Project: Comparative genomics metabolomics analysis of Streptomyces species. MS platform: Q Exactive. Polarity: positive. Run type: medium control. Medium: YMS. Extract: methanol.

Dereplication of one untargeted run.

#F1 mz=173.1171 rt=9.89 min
109.101: 100 "C8H13+ (loss of CH2O2 + H2O)"
81.070: 14 "C6H9+ (loss of C3H8O3)"
131.086: 13
83.086: 9 "C6H11+ (loss of C3H6O3)"
119.086: 8 "C9H11+ (loss of 3 H2O)"
173.116: 7 "C9H17O3+ precursor"
91.055: 7 "C7H7+ (loss of C2H10O3)"
145.100: 6
95.086: 6 "C7H11+ (loss of C2H6O3)"
117.070: 6
93.070: 4
85.065: 4
158.109: 4
111.081: 3
-> Composition C9H17O3+; not identified further.

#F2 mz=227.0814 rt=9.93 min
227.081: 100 "C13H11N2O2+ precursor"
181.076: 16 "C12H9N2+ (loss of CH2O2)"
209.071: 12 "C13H9N2O+ (loss of H2O)"
157.076: 7 "C10H9N2+ (loss of C3H2O2)"
185.071: 5 "C11H9N2O+ (loss of C2H2O)"
154.065: 2 "C11H8N+ (loss of C2H3NO2)"
86.097: 2
199.088: 2 "C12H11N2O+ (loss of CO)"
182.060: 1 "C12H8NO+ (loss of CH3NO)"
168.081: 1 "C12H10N+ (loss of CHNO2)"
155.060: 1
185.107: 1
81.070: 1
156.068: 1
-> Likely formula C13H10N2O2 ([M+H]+, ion C13H11N2O2+).
Structure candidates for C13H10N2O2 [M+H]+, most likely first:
  Sphecoline G, CC(=O)c1nc(O)cc2c1[nH]c1ccccc12, p=0.07
  9-aminoacridine-1,3-diol, Nc1c2ccccc2nc2cc(O)cc(O)c12, p=0.05
  not listed, p=0.88

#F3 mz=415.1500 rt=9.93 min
355.129: 100 "C19H19N2O5+ (loss of C2H4O2)"
226.123: 96 "C15H16NO+"
184.076: 93 "C12H10NO+"
170.045: 73 "C7H8NO4+"
269.128: 32 "C16H17N2O2+"
186.091: 25 "C12H12NO+"
397.139: 20 "C21H21N2O6+ (loss of H2O)"
369.144: 19 "C20H21N2O5+ (loss of CH2O2)"
309.123: 16 "C18H17N2O3+"
185.084: 16 "C12H11NO+•"
281.128: 14 "C17H17N2O2+"
142.050: 14 "C6H8NO3+"
194.081: 13 "C10H12NO3+"
253.134: 12 "C16H17N2O+"
-> C21H23N2O7+ fits the precursor and fragments; [M+H]+ of C21H22N2O7. Structure not assigned.

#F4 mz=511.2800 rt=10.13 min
493.269: 100 "C29H37N2O5+ (loss of H2O)"
139.087: 89 "C7H11N2O+"
183.077: 75 "C8H11N2O3+"
475.259: 44 "C29H35N2O4+ (loss of 2 H2O)"
164.070: 40 "C9H10NO2+"
122.060: 39 "C7H8NO+"
97.076: 24 "C5H9N2+"
181.097: 24 "C9H13N2O2+"
140.070: 23 "C7H10NO2+"
70.066: 18 "C4H8N+"
457.248: 13 "C29H33N2O3+ (loss of 3 H2O)"
91.055: 13 "C7H7+"
447.266: 13 "C28H35N2O3+ (loss of CH2O2 + H2O)"
136.076: 12
-> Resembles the [M+H]+ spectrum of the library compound (CC(=O)C1C(C)CC2C1C=CC1C3CC=CC(=O)NCCCc4[nH]c(O)c(c4O)C(=O)C=CC3CC12, m/z 493.2697); the precursor differs by +H2O. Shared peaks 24, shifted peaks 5. That gives C29H39N2O6+. The link is tentative.

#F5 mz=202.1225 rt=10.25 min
147.117: 100 "C11H15+ (loss of C2HNO)"
95.086: 90 "C7H11+"
119.086: 73 "C9H11+ (loss of C4H5NO)"
133.101: 72 "C10H13+ (loss of C3H3NO)"
105.070: 70 "C8H9+ (loss of C5H7NO)"
109.101: 52 "C8H13+ (loss of C5H3NO)"
121.101: 44 "C9H13+ (loss of C4H3NO)"
161.132: 44
107.086: 43 "C8H11+ (loss of C5H5NO)"
81.070: 43 "C6H9+"
91.055: 27 "C7H7+"
93.070: 25 "C7H9+"
175.148: 23
123.117: 13
-> Composition C13H16NO+; not identified further.

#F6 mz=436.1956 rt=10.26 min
121.029: 100 "C7H5O2+"
153.127: 23 "C10H17O+"
135.117: 17 "C10H15+"
81.070: 13 "C6H9+"
93.070: 11 "C7H9+"
107.086: 10 "C8H11+"
266.066: 7 "C12H12NO6+"
79.055: 3
95.086: 3
153.040: 3
71.050: 3
91.055: 2
109.101: 2
111.044: 2
-> Composition C22H30NO8+; not identified further.

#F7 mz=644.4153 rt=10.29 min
84.081: 100 "C5H10N+"
130.086: 88 "C6H12NO2+"
324.144: 56 "C16H22NO6+"
203.179: 44 "C15H23+"
133.101: 37 "C10H13+"
93.070: 35 "C7H9+"
95.086: 35 "C7H11+"
161.132: 34 "C12H17+"
159.117: 32 "C12H15+"
81.070: 27 "C6H9+"
128.071: 26 "C6H10NO2+"
121.101: 26 "C9H13+"
147.117: 26 "C11H15+"
187.112: 24 "C13H15O+"
-> Composition C37H58NO8+; not identified further.

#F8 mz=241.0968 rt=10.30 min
199.086: 100 "C12H11N2O+ (loss of C2H2O)"
82.029: 86 "C4H4NO+"
118.065: 35 "C8H8N+"
241.097: 22 "C14H13N2O2+ precursor"
223.087: 9 "C14H11N2O+ (loss of H2O)"
213.054: 8
211.086: 8 "C13H11N2O+ (loss of CH2O)"
117.058: 6
81.070: 5 "C6H9+"
95.086: 4
93.070: 4 "C7H9+"
91.055: 4
121.101: 4
171.116: 4
-> Likely formula C14H12N2O2 ([M+H]+, ion C14H13N2O2+).

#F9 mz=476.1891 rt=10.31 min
476.188: 100 "C22H31NNaO9+ precursor"
345.167: 85 "C18H26NaO5+"
174.029: 28 "C8H7NaO3+•"
193.120: 14 "C10H18NaO2+"
417.224: 13
175.037: 11 "C8H8NaO3+"
288.047: 11 "C11H12O9+•"
343.152: 11 "C18H24NaO5+"
86.097: 9 "C5H12N+"
169.134: 9
306.058: 9 "C12H13NNaO7+"
194.129: 9
219.026: 9
105.070: 8 "C8H9+"
-> Likely formula C22H31NO9 ([M+Na]+, ion C22H31NNaO9+).

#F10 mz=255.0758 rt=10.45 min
227.081: 100 "C13H11N2O2+ (loss of CO)"
255.077: 64 "C14H11N2O3+ precursor"
181.076: 28 "C12H9N2+ (loss of C2H2O3)"
213.066: 7 "C12H9N2O2+ (loss of C2H2O)"
209.071: 7 "C13H9N2O+ (loss of CH2O2)"
145.028: 5 "C9H5O2+"
177.102: 4
95.086: 4
214.120: 4
93.070: 3
81.069: 3
130.065: 3
154.065: 3
223.075: 3
-> Likely formula C14H10N2O3 ([M+H]+, ion C14H11N2O3+).
Structure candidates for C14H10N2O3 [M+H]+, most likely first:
  9H-Pyrido(3,4-b)indole-3-carboxylic acid, 1-acetyl-, CC(=O)c1nc(C(=O)O)cc2c1[nH]c1ccccc12, p=0.15
  O=C(O)c1cc2c([nH]c3ccccc32)c(C=CO)n1 (in silico), p=0.05
  5-methyl-4-oxo-1H-1,10-phenanthroline-2-carboxylic acid, Cc1cc2cccnc2c2[nH]c(C(=O)O)cc(=O)c12, p=0.03
  not listed, p=0.77

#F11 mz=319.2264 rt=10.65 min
171.138: 100 "C10H19O2+"
81.070: 70 "C6H9+"
93.070: 65 "C7H9+"
95.086: 59 "C7H11+"
105.070: 55 "C8H9+"
303.232: 47
91.055: 46 "C7H7+"
109.101: 44 "C8H13+"
107.086: 44 "C8H11+"
119.086: 44 "C9H11+"
133.101: 39 "C10H13+"
223.123: 37
121.101: 36 "C9H13+"
79.055: 34 "C6H7+"
-> Likely formula C20H30O3 ([M+H]+, ion C20H31O3+).
Structure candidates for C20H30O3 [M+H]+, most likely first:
  Steviol, C=C1CC23CCC4C(C)(C(=O)O)CCCC4(C)C2CCC1(O)C3, p=0.44
  not listed, p=0.56

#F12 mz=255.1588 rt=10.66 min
129.055: 100 "C6H9O3+"
111.044: 34 "C6H7O2+"
95.086: 29 "C7H11+"
81.070: 28 "C6H9+"
145.101: 26 "C11H13+"
105.070: 25 "C8H9+"
71.086: 22 "C5H11+"
131.086: 19 "C10H11+"
159.117: 17 "C12H15+ (loss of C2H8O4)"
91.055: 17 "C7H7+"
161.132: 15 "C12H17+ (loss of C2H6O4)"
93.070: 14 "C7H9+"
119.086: 14 "C9H11+"
157.101: 14 "C12H13+ (loss of C2H10O4)"
-> Likely formula C14H22O4 ([M+H]+, ion C14H23O4+).

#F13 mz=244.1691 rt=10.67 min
244.170: 100 "C16H22NO+ precursor"
121.065: 36 "C8H9O+"
184.095: 17
216.138: 8 "C14H18NO+ (loss of C2H4)"
202.122: 8 "C13H16NO+ (loss of C3H6)"
159.068: 8 "C10H9NO+•"
93.070: 6 "C7H9+"
198.091: 5
91.055: 4 "C7H7+"
103.055: 3 "C8H7+"
96.081: 3 "C6H10N+"
183.091: 3
203.052: 3
172.076: 2 "C11H10NO+ (loss of C5H12)"
-> Composition C16H22NO+; not identified further.

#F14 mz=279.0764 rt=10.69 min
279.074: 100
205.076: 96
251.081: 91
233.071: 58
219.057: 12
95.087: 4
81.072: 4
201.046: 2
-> Not annotated.

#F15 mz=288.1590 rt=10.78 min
186.091: 100 "C12H12NO+"
228.102: 87 "C14H14NO2+ (loss of C3H8O)"
270.149: 41 "C17H20NO2+ (loss of H2O)"
129.070: 30 "C10H9+"
172.076: 27 "C11H10NO+"
288.157: 26 "C17H22NO3+ precursor"
146.060: 25 "C9H8NO+"
184.076: 25 "C12H10NO+"
202.086: 24 "C12H12NO2+ (loss of C5H10O)"
214.086: 22 "C13H12NO2+ (loss of C4H10O)"
198.091: 20 "C13H12NO+ (loss of C4H10O2)"
118.065: 18 "C8H8N+"
156.081: 16 "C11H10N+"
242.153: 11
-> Likely formula C17H21NO3 ([M+H]+, ion C17H22NO3+).

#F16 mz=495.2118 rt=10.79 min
495.211: 100 "C27H31N2O7+ precursor"
367.165: 60 "C21H23N2O4+"
111.044: 59 "C6H7O2+"
477.202: 31 "C27H29N2O6+ (loss of H2O)"
366.157: 30 "C21H22N2O4+•"
182.081: 25 "C9H12NO3+"
160.076: 19 "C10H10NO+"
226.122: 17 "C15H16NO+"
349.154: 15 "C21H21N2O3+"
83.050: 12 "C5H7O+"
307.143: 7
266.117: 7 "C17H16NO2+"
348.148: 7 "C21H20N2O3+•"
350.138: 6
-> Composition C27H31N2O7+; not identified further.

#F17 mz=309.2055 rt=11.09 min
113.060: 100 "C6H9O2+"
95.050: 22 "C6H7O+"
85.065: 21 "C5H9O+"
291.195: 17 "C18H27O3+ (loss of H2O)"
309.206: 9 "C18H29O4+ precursor"
138.128: 8
273.185: 7 "C18H25O2+ (loss of 2 H2O)"
135.080: 6 "C9H11O+"
93.070: 6 "C7H9+"
109.065: 5 "C7H9O+"
81.070: 5 "C6H9+"
95.086: 5 "C7H11+"
217.158: 4
131.086: 4
-> Composition C18H29O4+; not identified further.

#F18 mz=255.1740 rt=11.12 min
121.101: 100 "C9H13+"
199.148: 40 "C15H19+ (loss of C3H4O)"
119.086: 24 "C9H11+"
157.101: 22 "C12H13+ (loss of C6H10O)"
95.086: 22 "C7H11+"
105.070: 22 "C8H9+"
143.086: 22 "C11H11+"
145.101: 21 "C11H13+"
173.132: 21 "C13H17+ (loss of C5H6O)"
93.070: 21 "C7H9+"
135.080: 20 "C9H11O+"
155.070: 20
107.086: 19 "C8H11+"
239.164: 17
-> Composition C18H23O+; not identified further. This ion alone may not settle the call.

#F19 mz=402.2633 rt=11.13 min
130.065: 100 "C9H8N+"
342.243: 91 "C22H32NO2+ (loss of C2H4O2)"
360.253: 87 "C22H34NO3+ (loss of C2H2O)"
340.357: 75
96.045: 70 "C5H6NO+"
384.254: 63 "C24H34NO3+ (loss of H2O)"
138.055: 59 "C7H8NO2+"
102.092: 40 "C5H12NO+"
277.216: 35 "C18H29O2+"
105.070: 35 "C8H9+"
93.070: 33 "C7H9+"
324.232: 33
81.070: 29 "C6H9+"
201.124: 29
-> Formula C24H35NO4 ([M+H]+), rings plus double bonds: 8. No structure assigned.

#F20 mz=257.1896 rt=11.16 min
105.070: 100 "C8H9+"
171.080: 77 "C12H11O+ (loss of C6H14)"
131.086: 73 "C10H11+"
145.101: 67 "C11H13+"
143.086: 66 "C11H11+"
241.195: 59
161.132: 51 "C12H17+ (loss of C6H8O)"
117.070: 51 "C9H9+"
91.055: 47 "C7H7+"
159.117: 45 "C12H15+ (loss of C6H10O)"
173.133: 42 "C13H17+ (loss of C5H8O)"
147.117: 40 "C11H15+"
157.101: 40 "C12H13+"
81.070: 39 "C6H9+"
-> Composition C18H25O+; not identified further.

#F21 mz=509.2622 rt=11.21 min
473.243: 100 "C29H33N2O4+ (loss of 2 H2O)"
491.253: 73
139.087: 48 "C7H11N2O+"
183.077: 43 "C8H11N2O3+"
455.233: 25 "C29H31N2O3+ (loss of 3 H2O)"
122.060: 23 "C7H8NO+"
140.071: 20 "C7H10NO2+"
275.143: 17 "C20H19O+"
70.066: 17 "C4H8N+"
164.071: 16 "C9H10NO2+"
97.076: 14 "C5H9N2+"
105.070: 14 "C8H9+"
93.070: 12 "C7H9+"
91.055: 12 "C7H7+"
-> Likely formula C29H36N2O6 ([M+H]+, ion C29H37N2O6+). Likely class: Prenol lipids.

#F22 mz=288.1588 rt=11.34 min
242.154: 100 "C16H20NO+ (loss of CH2O2)"
186.091: 54 "C12H12NO+"
288.161: 16 "C17H22NO3+ precursor"
174.091: 10 "C11H12NO+"
214.159: 9 "C15H20N+ (loss of C2H2O3)"
129.070: 8 "C10H9+"
200.107: 8 "C13H14NO+ (loss of C4H8O2)"
131.086: 7 "C10H11+"
172.112: 7 "C12H14N+"
91.055: 4 "C7H7+"
158.096: 3
157.065: 2
-> Likely formula C17H21NO3 ([M+H]+, ion C17H22NO3+).

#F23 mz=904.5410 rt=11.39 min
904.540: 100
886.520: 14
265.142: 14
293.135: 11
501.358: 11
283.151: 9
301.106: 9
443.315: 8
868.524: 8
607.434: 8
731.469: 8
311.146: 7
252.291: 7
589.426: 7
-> Unknown.

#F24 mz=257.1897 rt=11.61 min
131.086: 100 "C10H11+"
257.190: 93 "C18H25O+ precursor"
145.101: 58 "C11H13+"
109.102: 45 "C8H13+"
239.180: 28 "C18H23+ (loss of H2O)"
143.086: 27 "C11H11+"
157.101: 26 "C12H13+"
95.086: 25 "C7H11+"
107.086: 22 "C8H11+"
81.071: 22 "C6H9+"
127.112: 21 "C8H15O+"
169.101: 19 "C13H13+ (loss of C5H12O)"
97.065: 19 "C6H9O+"
93.070: 19 "C7H9+"
-> Composition C18H25O+; not identified further.

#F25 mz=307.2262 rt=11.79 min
95.086: 100 "C7H11+"
81.070: 97 "C6H9+"
93.070: 67 "C7H9+"
291.196: 67
277.216: 65 "C18H29O2+ (loss of CH2O)"
107.086: 59 "C8H11+"
109.101: 57 "C8H13+"
105.070: 52 "C8H9+"
79.055: 50 "C6H7+"
123.081: 50 "C8H11O+"
91.055: 44 "C7H7+"
135.117: 44 "C10H15+"
121.101: 42 "C9H13+"
119.086: 41 "C9H11+"
-> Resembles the [M+H]+ spectrum of FA 18:4 (m/z 277.2162); the precursor differs by +CH2O. (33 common, 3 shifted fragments) Ion C19H31O3+, neutral C19H30O3. The link is tentative.

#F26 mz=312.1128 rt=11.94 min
185.071: 100 "C11H9N2O+"
312.113: 53 "C20H14N3O+ precursor"
213.066: 28
167.060: 18 "C11H7N2+"
294.214: 7
276.204: 3
140.049: 2
-> Likely formula C20H13N3O ([M+H]+, ion C20H14N3O+).
Structure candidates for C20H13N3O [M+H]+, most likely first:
  (1H-Indol-3-yl)(9H-pyrido[3,4-b]indol-1-yl)methanone, O=C(c1c[nH]c2ccccc12)c1nccc2c1[nH]c1ccccc12, p=0.16
  Marinoquinoline F, O=C(c1c[nH]c2ccccc12)c1nc2ccccc2c2cc[nH]c12, p=0.10
  not listed, p=0.74

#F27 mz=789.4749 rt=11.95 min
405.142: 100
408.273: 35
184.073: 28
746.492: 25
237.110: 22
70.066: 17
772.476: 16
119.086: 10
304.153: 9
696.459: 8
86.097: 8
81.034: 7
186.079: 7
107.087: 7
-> No annotation.

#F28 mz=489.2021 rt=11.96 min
489.203: 100 "C28H29N2O6+ precursor"
264.102: 72 "C17H14NO2+"
471.191: 55 "C28H27N2O5+ (loss of H2O)"
472.176: 13 "C28H26NO6+ (loss of NH3)"
306.111: 11 "C16H18O6+•"
155.016: 9
348.119: 9
236.107: 8 "C16H14NO+"
429.181: 8 "C26H25N2O4+ (loss of C2H4O2)"
212.107: 7 "C14H14NO+"
109.065: 6 "C7H9O+"
249.078: 6
226.123: 6 "C15H16NO+"
365.148: 6
-> Composition C28H29N2O6+; not identified further.

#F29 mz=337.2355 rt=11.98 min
95.086: 100 "C7H11+"
81.070: 91 "C6H9+"
121.101: 73 "C9H13+"
93.070: 64 "C7H9+"
303.231: 57
177.164: 44 "C13H21+"
135.117: 44 "C10H15+"
107.086: 42 "C8H11+"
83.086: 39 "C6H11+"
109.102: 39 "C8H13+"
79.055: 37 "C6H7+"
97.102: 34 "C7H13+"
119.049: 27 "C8H7O+"
321.242: 25
-> Composition C20H33O4+; not identified further.

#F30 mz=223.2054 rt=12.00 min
141.127: 100 "C9H17O+ (loss of C6H10)"
81.071: 72 "C6H9+"
223.206: 52 "C15H27O+ precursor"
95.086: 39 "C7H11+"
123.117: 22 "C9H15+"
121.101: 19 "C9H13+"
85.102: 17 "C6H13+"
83.086: 16 "C6H11+"
93.070: 16 "C7H9+"
113.096: 15 "C7H13O+"
107.086: 14 "C8H11+"
97.102: 13 "C7H13+"
79.055: 13 "C6H7+"
109.101: 12 "C8H13+"
-> Likely formula C15H26O ([M+H]+, ion C15H27O+).
Structure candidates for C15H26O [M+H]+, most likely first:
  CCCCCCC(=O)C=CC1CCCCC1 (in silico), p=0.07
  pentadeca-12,14-dien-7-one, C=CC=CCCCCC(=O)CCCCCC, p=0.04
  not listed, p=0.89
